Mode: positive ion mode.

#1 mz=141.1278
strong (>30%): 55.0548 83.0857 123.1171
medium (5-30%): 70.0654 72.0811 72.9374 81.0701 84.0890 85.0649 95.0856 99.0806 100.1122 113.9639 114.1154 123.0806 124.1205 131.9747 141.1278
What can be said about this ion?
Ion C9H17O+, likely [M+H]+ of C9H16O; structure open. Observed at 4.1 min.
Peak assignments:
141.1278: precursor
123.1171: C9H15+ loss of H2O
99.0806: C6H11O+ loss of C3H6
95.0856: C7H11+ loss of C2H6O
85.0649: C5H9O+ loss of C4H8
83.0857: C6H11+ loss of C3H6O
81.0701: C6H9+ loss of C3H8O
55.0548: C4H7+ loss of C5H10O

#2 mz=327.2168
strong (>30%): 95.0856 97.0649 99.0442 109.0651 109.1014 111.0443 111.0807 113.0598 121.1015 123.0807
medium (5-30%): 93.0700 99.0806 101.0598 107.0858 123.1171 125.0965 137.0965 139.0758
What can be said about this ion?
Ion C18H31O5+, likely [M+H]+ of C18H30O5; structure open. Observed at 4.1 min.
Peak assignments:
139.0758: C8H11O2+ loss of C10H20O3
125.0965: C8H13O+
123.1171: C9H15+
113.0598: C6H9O2+
111.0807: C7H11O+
111.0443: C6H7O2+
109.1014: C8H13+
109.0651: C7H9O+
107.0858: C8H11+
101.0598: C5H9O2+
99.0806: C6H11O+
99.0442: C5H7O2+
97.0649: C6H9O+
95.0856: C7H11+
93.0700: C7H9+

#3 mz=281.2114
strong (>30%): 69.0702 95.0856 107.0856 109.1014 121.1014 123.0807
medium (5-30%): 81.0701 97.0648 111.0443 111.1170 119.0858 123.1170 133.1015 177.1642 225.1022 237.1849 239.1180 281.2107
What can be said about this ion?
Composition C17H29O3+; not identified further. Observed at 4.5 min.
Peak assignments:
281.2107: precursor
237.1849: C15H25O2+ loss of C2H4O
177.1642: C13H21+ loss of C4H8O3
133.1015: C10H13+ loss of C7H16O3
123.1170: C9H15+ loss of C8H14O3
119.0858: C9H11+ loss of C8H18O3
111.1170: C8H15+ loss of C9H14O3
111.0443: C6H7O2+ loss of C11H22O
109.1014: C8H13+ loss of C9H16O3
107.0856: C8H11+ loss of C9H18O3
97.0648: C6H9O+ loss of C11H20O2
95.0856: C7H11+ loss of C10H18O3
81.0701: C6H9+
69.0702: C5H9+

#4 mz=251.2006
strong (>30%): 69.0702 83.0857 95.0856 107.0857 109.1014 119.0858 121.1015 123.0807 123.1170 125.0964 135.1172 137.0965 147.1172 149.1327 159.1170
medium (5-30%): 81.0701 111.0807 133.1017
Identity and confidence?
Composition C16H27O2+; not identified further. Observed at 4.3 min.
Peak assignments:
149.1327: C11H17+ loss of C5H10O2
147.1172: C11H15+ loss of C5H12O2
135.1172: C10H15+ loss of C6H12O2
133.1017: C10H13+ loss of C6H14O2
125.0964: C8H13O+ loss of C8H14O
123.1170: C9H15+ loss of C7H12O2
119.0858: C9H11+ loss of C7H16O2
111.0807: C7H11O+ loss of C9H16O
109.1014: C8H13+ loss of C8H14O2
107.0857: C8H11+ loss of C8H16O2
95.0856: C7H11+ loss of C9H16O2
83.0857: C6H11+ loss of C10H16O2
81.0701: C6H9+ loss of C10H18O2
69.0702: C5H9+ loss of C11H18O2

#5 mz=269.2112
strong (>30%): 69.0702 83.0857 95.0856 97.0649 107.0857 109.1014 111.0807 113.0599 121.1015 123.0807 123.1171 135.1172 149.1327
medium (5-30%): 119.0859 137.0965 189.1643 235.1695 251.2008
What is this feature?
Ion C16H29O3+, likely [M+H]+ of C16H28O3; structure open. Observed at 4.3 min.
Peak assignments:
251.2008: C16H27O2+ loss of H2O
235.1695: C15H23O2+ loss of CH6O
189.1643: C14H21+ loss of C2H8O3
149.1327: C11H17+ loss of C5H12O3
135.1172: C10H15+ loss of C6H14O3
123.1171: C9H15+ loss of C7H14O3
119.0859: C9H11+ loss of C7H18O3
113.0599: C6H9O2+ loss of C10H20O
111.0807: C7H11O+ loss of C9H18O2
109.1014: C8H13+ loss of C8H16O3
107.0857: C8H11+ loss of C8H18O3
97.0649: C6H9O+ loss of C10H20O2
95.0856: C7H11+ loss of C9H18O3
83.0857: C6H11+ loss of C10H18O3
69.0702: C5H9+

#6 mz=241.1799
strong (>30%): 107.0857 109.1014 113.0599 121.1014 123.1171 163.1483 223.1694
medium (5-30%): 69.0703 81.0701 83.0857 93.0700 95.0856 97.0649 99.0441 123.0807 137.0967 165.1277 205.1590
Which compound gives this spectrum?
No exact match. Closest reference: 7-methylidene-10-oxo-4-propan-2-ylundec-5-enoic acid, C=C(C=CC(CCC(=O)O)C(C)C)CCC(C)=O ([M+H]+ 253.1798), shifted by -12.0000 (-C). Likely C14H24O3, observed as [M+H]+. The formula is firmer than the structure. Observed at 4.2 min.
Peak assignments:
223.1694: C14H23O2+ loss of H2O
205.1590: C14H21O+ loss of 2 H2O
165.1277: C11H17O+ loss of C3H8O2
163.1483: C12H19+ loss of C2H6O3
123.1171: C9H15+ loss of C5H10O3
109.1014: C8H13+ loss of C6H12O3
107.0857: C8H11+ loss of C6H14O3
99.0441: C5H7O2+ loss of C9H18O
97.0649: C6H9O+ loss of C8H16O2
95.0856: C7H11+ loss of C7H14O3
93.0700: C7H9+ loss of C7H16O3
83.0857: C6H11+ loss of C8H14O3
81.0701: C6H9+ loss of C8H16O3
69.0703: C5H9+ loss of C9H16O3

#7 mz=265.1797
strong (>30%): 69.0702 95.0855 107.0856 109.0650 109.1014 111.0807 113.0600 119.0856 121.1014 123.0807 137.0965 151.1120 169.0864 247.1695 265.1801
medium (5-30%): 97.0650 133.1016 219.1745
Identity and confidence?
Composition C16H25O3+; not identified further. Observed at 4.3 min.
Peak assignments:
265.1801: precursor
247.1695: C16H23O2+ loss of H2O
219.1745: C15H23O+ loss of CH2O2
169.0864: C9H13O3+ loss of C7H12
151.1120: C10H15O+ loss of C6H10O2
133.1016: C10H13+ loss of C6H12O3
119.0856: C9H11+ loss of C7H14O3
113.0600: C6H9O2+ loss of C10H16O
111.0807: C7H11O+ loss of C9H14O2
109.1014: C8H13+ loss of C8H12O3
109.0650: C7H9O+ loss of C9H16O2
107.0856: C8H11+ loss of C8H14O3
97.0650: C6H9O+ loss of C10H16O2
95.0855: C7H11+ loss of C9H14O3
69.0702: C5H9+ loss of C11H16O3

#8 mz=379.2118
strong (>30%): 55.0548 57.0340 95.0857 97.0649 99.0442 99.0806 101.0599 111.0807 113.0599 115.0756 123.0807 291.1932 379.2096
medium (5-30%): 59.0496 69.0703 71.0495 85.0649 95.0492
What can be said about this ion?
Precursor ion composition C21H31O6+; no structure assigned. Observed at 4.1 min.
Peak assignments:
379.2096: precursor
115.0756: C6H11O2+
113.0599: C6H9O2+
111.0807: C7H11O+
101.0599: C5H9O2+
99.0806: C6H11O+
99.0442: C5H7O2+
97.0649: C6H9O+
95.0857: C7H11+
95.0492: C6H7O+
85.0649: C5H9O+
71.0495: C4H7O+
69.0703: C5H9+
59.0496: C3H7O+
57.0340: C3H5O+
55.0548: C4H7+

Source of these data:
Sample origin: Mus musculus
Instrument: Q Exactive
Study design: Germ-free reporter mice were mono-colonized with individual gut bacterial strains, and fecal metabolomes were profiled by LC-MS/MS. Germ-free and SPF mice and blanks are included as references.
Material: feces
Treatment: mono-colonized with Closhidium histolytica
Dataset: Mono-Colonized GF Reporter Mice
Keywords: Germ-free, Mouse
